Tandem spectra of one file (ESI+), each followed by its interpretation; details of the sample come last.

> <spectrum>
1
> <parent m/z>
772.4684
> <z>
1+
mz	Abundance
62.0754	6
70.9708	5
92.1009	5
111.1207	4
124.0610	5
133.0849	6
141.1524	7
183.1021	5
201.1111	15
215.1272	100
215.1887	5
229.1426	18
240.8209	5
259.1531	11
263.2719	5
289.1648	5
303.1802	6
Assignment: Unassigned. Eluted at 7.9 min.

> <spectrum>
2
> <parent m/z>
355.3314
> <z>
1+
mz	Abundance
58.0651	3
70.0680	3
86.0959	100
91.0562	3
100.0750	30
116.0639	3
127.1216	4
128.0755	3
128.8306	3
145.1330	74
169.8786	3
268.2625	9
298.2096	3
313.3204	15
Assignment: Likely formula C21H42N2O2 ([M+H]+, ion C21H43N2O2+). Class: Carboximidic acids and derivatives. (p = 0.90). Eluted at 9.0 min.
Structure candidates for C21H42N2O2 [M+H]+, most likely first: CCCCCCCCCCCCCC(=O)NCCCCCNC(C)=O (in silico): 0.20 | other: 0.80
Peak assignments: 86.0959: C5H12N+ | 100.0750: C5H10NO+ | 145.1330: C7H17N2O+ | 268.2625: C17H34NO+ (loss of C4H9NO) | 313.3204: C19H41N2O+ (loss of C2H2O)

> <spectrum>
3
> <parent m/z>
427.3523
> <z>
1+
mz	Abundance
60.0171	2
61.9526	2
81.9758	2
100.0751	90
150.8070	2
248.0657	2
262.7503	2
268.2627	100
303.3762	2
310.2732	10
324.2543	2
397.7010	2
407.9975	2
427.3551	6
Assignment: The ion is C24H47N2O4+. (p = 0.95). Eluted at 9.1 min.
Peak assignments: 100.0751: C5H10NO+ | 268.2627: C17H34NO+ | 310.2732: C19H36NO2+ | 427.3551: precursor

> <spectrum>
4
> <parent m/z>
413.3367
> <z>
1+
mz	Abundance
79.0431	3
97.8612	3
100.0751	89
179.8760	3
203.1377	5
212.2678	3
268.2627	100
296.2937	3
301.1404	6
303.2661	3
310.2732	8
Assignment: Level 4: C23H44N2O4 | [M+H]+. Eluted at 9.2 min.
Peak assignments: 100.0751: C5H10NO+ | 203.1377: C9H19N2O3+ | 268.2627: C17H34NO+ | 310.2732: C19H36NO2+

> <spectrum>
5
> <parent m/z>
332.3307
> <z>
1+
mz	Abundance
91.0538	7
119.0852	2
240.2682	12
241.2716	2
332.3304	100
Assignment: [M]+ of C23H42N: Benzyl-dimethyl-tetradecylammonium, CCCCCCCCCCCCCC[N+](C)(C)Cc1ccccc1, or an isomer much like it. Class: Benzene and substituted derivatives. (p = 0.97). Eluted at 9.3 min.
Structure candidates for C23H42N [M]+, most likely first: Benzyl-dimethyl-tetradecylammonium, CCCCCCCCCCCCCC[N+](C)(C)Cc1ccccc1: 0.97 | other: 0.03
Peak assignments: 91.0538: C7H7+ | 119.0852: C9H11+ | 240.2682: C16H34N+ (loss of C7H8) | 332.3304: precursor

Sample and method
Mass spectrometer: Q Exactive
Run type: blank
Study: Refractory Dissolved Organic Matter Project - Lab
Tags: dissolved organic matter
